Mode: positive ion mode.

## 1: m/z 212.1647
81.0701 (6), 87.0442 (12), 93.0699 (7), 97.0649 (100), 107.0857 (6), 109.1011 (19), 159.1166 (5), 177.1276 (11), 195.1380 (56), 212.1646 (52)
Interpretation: The ion is C12H22NO2+. Elutes at 2.4 min.
Peaks: 212.1646 C12H22NO2+ (precursor); 195.1380 C12H19O2+ (loss of NH3); 177.1276 C12H17O+ (loss of H2O + NH3); 159.1166 C12H15+ (loss of 2 H2O + NH3); 109.1011 C8H13+; 107.0857 C8H11+; 97.0649 C6H9O+; 93.0699 C7H9+; 87.0442 C4H7O2+; 81.0701 C6H9+

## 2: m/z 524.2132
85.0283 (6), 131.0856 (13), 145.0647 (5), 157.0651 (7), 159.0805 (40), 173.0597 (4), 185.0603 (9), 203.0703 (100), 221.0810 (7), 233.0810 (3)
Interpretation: C25H34NO11+; most likely C25H30O11 as [M+NH4]+. No structure assigned. Elutes at 2.4 min.
Peaks: 221.0810 C12H13O4+; 203.0703 C12H11O3+; 185.0603 C12H9O2+; 159.0805 C11H11O+; 157.0651 C11H9O+; 145.0647 C10H9O+; 131.0856 C10H11+; 85.0283 C4H5O2+

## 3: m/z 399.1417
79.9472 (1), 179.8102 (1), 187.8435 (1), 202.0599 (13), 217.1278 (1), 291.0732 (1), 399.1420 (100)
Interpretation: C20H24NaO7+; most likely C20H24O7 as [M+Na]+. No structure assigned. Elutes at 2.5 min.
Peaks: 399.1420 C20H24NaO7+ (precursor); 202.0599 C10H11NaO3+•
Candidates for C20H24O7 [M+Na]+, with the chance of each: COc1cc(C(O)C(CO)Oc2ccc(C=CCO)cc2OC)ccc1O 0.42; none of these 0.58

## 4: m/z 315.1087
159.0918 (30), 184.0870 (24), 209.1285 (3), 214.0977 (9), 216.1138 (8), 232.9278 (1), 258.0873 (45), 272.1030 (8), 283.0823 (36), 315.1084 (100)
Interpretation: C15H15N4O4+; most likely C15H14N4O4 as [M+H]+. No structure assigned. Class: Pteridines and derivatives. Elutes at 2.6 min.
Peaks: 315.1084 C15H15N4O4+ (precursor); 283.0823 C14H11N4O3+ (loss of CH4O); 272.1030 C14H14N3O3+ (loss of HNCO); 258.0873 C13H12N3O3+ (loss of C2H3NO); 216.1138 C12H14N3O+ (loss of C3HNO3); 214.0977 C12H12N3O+; 184.0870 C11H10N3+; 159.0918 C10H11N2+

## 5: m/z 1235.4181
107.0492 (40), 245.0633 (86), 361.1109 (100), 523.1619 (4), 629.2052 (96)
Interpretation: No confident match or formula. Elutes at 2.1 min.

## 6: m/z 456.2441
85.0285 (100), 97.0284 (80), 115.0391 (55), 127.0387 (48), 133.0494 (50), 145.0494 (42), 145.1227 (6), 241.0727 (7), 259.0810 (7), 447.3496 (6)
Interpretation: C19H38NO11+; most likely C19H34O11 as [M+NH4]+. No structure assigned. Elutes at 2.8 min.
Peaks: 145.1227 C8H17O2+; 145.0494 C6H9O4+; 133.0494 C5H9O4+; 127.0387 C6H7O3+; 115.0391 C5H7O3+; 97.0284 C5H5O2+; 85.0285 C4H5O2+

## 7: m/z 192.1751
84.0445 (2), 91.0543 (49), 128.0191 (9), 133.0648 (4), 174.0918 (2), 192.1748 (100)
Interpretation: The ion is C13H22N+. Class: Benzene and substituted derivatives. Elutes at 2.7 min.
Peaks: 192.1748 C13H22N+ (precursor); 91.0543 C7H7+

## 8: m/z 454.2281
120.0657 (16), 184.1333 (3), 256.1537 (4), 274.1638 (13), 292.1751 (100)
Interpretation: The ion is C19H36NO11+. Class: Fatty Acyls. Elutes at 2.2 min.
Peaks: 292.1751 C13H26NO6+; 120.0657 C4H10NO3+

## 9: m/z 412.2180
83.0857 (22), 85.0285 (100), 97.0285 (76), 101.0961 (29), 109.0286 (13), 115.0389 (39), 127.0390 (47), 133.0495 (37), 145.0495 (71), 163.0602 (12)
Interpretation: Putatively 3-Hexenylvicianoside (C17H30O10, [M+NH4]+): CCC=CCCOC1OC(COC2OCC(O)C(O)C2O)C(O)C(O)C1O A positional isomer or stereoisomer could give the same spectrum. Belongs to Lipids and lipid-like molecules > Fatty Acyls. Elutes at 2.2 min.
Peaks: 163.0602 C6H11O5+; 145.0495 C6H9O4+; 133.0495 C5H9O4+; 127.0390 C6H7O3+; 115.0389 C5H7O3+; 109.0286 C6H5O2+; 101.0961 C6H13O+; 97.0285 C5H5O2+; 85.0285 C4H5O2+; 83.0857 C6H11+

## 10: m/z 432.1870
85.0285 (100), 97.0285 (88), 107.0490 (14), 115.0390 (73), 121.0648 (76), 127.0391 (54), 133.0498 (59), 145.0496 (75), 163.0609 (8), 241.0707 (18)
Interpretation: C19H30NO10+; most likely C19H26O10 as [M+NH4]+. No structure assigned. Elutes at 2.3 min.
Peaks: 241.0707 C11H13O6+; 163.0609 C6H11O5+; 145.0496 C6H9O4+; 133.0498 C5H9O4+; 127.0391 C6H7O3+; 121.0648 C8H9O+; 115.0390 C5H7O3+; 107.0490 C7H7O+; 97.0285 C5H5O2+; 85.0285 C4H5O2+
Candidates for C19H26O10 [M+NH4]+, with the chance of each: Ptelatoside A, C=Cc1ccc(OC2OC(COC3OCC(O)C(O)C3O)C(O)C(O)C2O)cc1 0.18; C=Cc1ccc(OC2OC(COC3OCC(O)(CO)C3O)C(O)C(O)C2O)cc1 0.10; none of these 0.72

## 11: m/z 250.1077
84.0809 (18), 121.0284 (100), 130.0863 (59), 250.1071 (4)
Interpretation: C13H16NO4+; most likely C13H15NO4 as [M+H]+. No structure assigned. Elutes at 2.6 min.
Peaks: 250.1071 C13H16NO4+ (precursor); 130.0863 C6H12NO2+; 121.0284 C7H5O2+; 84.0809 C5H10N+
Candidates for C13H15NO4 [M+H]+, with the chance of each: 1-(4-hydroxybenzoyl)piperidine-2-carboxylic acid, O=C(O)C1CCCCN1C(=O)c1ccc(O)cc1 0.12; 1-(4-hydroxybenzoyl)-2-methylpyrrolidine-2-carboxylic acid, CC1(C(=O)O)CCCN1C(=O)c1ccc(O)cc1 0.05; none of these 0.83

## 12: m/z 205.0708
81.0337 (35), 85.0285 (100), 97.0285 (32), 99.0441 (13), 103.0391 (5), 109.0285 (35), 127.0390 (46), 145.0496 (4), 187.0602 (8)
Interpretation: The ion is C8H13O6+. Elutes at 2.1 min.
Peaks: 187.0602 C8H11O5+ (loss of H2O); 127.0390 C6H7O3+ (loss of C2H6O3); 109.0285 C6H5O2+ (loss of C2H8O4); 103.0391 C4H7O3+; 99.0441 C5H7O2+; 97.0285 C5H5O2+; 85.0285 C4H5O2+; 81.0337 C5H5O+

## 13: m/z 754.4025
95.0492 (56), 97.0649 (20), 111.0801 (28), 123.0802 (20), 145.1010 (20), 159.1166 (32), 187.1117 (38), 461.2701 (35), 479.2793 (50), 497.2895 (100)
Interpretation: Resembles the [M+NH4]+ spectrum of Cucurbitacin B 2-O-beta-D-glucoside (CC(=O)OC(C)(C)C=CC(=O)C(C)(O)C1C(O)CC2(C)C3CC=C4C(CC(OC5OC(CO)C(O)C(O)C5O)C(=O)C4(C)C)C3(C)C(=O)CC12C, m/z 738.4059); the precursor differs by +O. Formula C38H56O14, [M+NH4]+. The formula is firmer than the structure. Elutes at 2.8 min.
Peaks: 497.2895 C30H41O6+; 187.1117 C13H15O+; 159.1166 C12H15+; 145.1010 C11H13+; 123.0802 C8H11O+; 111.0801 C7H11O+; 97.0649 C6H9O+; 95.0492 C6H7O+

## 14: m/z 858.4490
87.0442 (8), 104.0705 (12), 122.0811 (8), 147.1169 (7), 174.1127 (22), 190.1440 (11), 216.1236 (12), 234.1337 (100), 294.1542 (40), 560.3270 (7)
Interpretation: The ion is C42H68NO17+. Class: Steroids and steroid derivatives. Elutes at 2.9 min.
Peaks: 560.3270 C24H50NO13+; 294.1542 C12H24NO7+; 234.1337 C10H20NO5+; 216.1236 C10H18NO4+; 190.1440 C9H20NO3+; 174.1127 C8H16NO3+; 147.1169 C11H15+; 122.0811 C4H12NO3+; 104.0705 C4H10NO2+; 87.0442 C4H7O2+

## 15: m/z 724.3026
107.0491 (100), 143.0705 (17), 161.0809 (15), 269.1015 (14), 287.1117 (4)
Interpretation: Formula C31H46O18 ([M+NH4]+), rings plus double bonds: 9. No structure assigned. Elutes at 2.5 min.
Peaks: 287.1117 C13H19O7+; 269.1015 C13H17O6+; 161.0809 C7H13O4+; 143.0705 C7H11O3+; 107.0491 C7H7O+

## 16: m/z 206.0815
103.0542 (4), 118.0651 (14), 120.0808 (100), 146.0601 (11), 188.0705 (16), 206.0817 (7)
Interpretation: The ion is C11H12NO3+. May be an in-source fragment. Elutes at 2.2 min.
Peaks: 206.0817 C11H12NO3+ (precursor); 188.0705 C11H10NO2+ (loss of H2O); 146.0601 C9H8NO+ (loss of C2H4O2); 120.0808 C8H10N+ (loss of C3H2O3); 118.0651 C8H8N+ (loss of C3H4O3)

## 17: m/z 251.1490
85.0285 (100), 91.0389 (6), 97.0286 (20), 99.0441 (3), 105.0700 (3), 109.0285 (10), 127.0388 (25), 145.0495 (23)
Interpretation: C11H23O6+; most likely C11H22O6 as [M+H]+. No structure assigned. Elutes at 2.0 min.
Peaks: 127.0388 C6H7O3+; 109.0285 C6H5O2+; 97.0286 C5H5O2+; 91.0389 C3H7O3+; 85.0285 C4H5O2+

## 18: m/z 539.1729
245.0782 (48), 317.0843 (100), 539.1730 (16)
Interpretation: C23H32NaO13+; most likely C23H32O13 as [M+Na]+. No structure assigned. Elutes at 3.0 min.
Peaks: 539.1730 C23H32NaO13+ (precursor); 317.0843 C11H18NaO9+; 245.0782 C12H14NaO4+

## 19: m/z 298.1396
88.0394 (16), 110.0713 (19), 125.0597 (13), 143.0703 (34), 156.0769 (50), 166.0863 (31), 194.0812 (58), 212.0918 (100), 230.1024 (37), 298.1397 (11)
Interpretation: Formula C13H19N3O5 ([M+H]+), rings plus double bonds: 6. No structure assigned. Elutes at 1.9 min.
Peaks: 298.1397 C13H20N3O5+ (precursor); 230.1024 C10H16NO5+ (loss of C3H4N2); 212.0918 C10H14NO4+ (loss of C3H6N2O); 194.0812 C10H12NO3+; 166.0863 C9H12NO2+; 156.0769 C6H10N3O2+; 143.0703 C7H11O3+; 125.0597 C7H9O2+; 110.0713 C5H8N3+; 88.0394 C3H6NO2+

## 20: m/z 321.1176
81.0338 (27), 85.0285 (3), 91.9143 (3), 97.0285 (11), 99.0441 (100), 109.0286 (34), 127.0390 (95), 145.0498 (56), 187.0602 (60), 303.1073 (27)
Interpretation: Best ion formula, uncertain: C13H21O9+. Elutes at 2.1 min.
Peaks: 303.1073 C13H19O8+ (loss of H2O); 187.0602 C8H11O5+; 145.0498 C6H9O4+; 127.0390 C6H7O3+; 109.0286 C6H5O2+; 99.0441 C5H7O2+; 97.0285 C5H5O2+; 81.0338 C5H5O+

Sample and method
Organism: Cucumis melo
Acquired on: Q Exactive
Preparation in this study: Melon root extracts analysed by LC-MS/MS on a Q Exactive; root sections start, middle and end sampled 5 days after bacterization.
Material: root, middle section
Treatment: Bacillus velezensis FZB42
Time: 5 days
Project: bacterized roots
Keywords: Bacterized melon roots
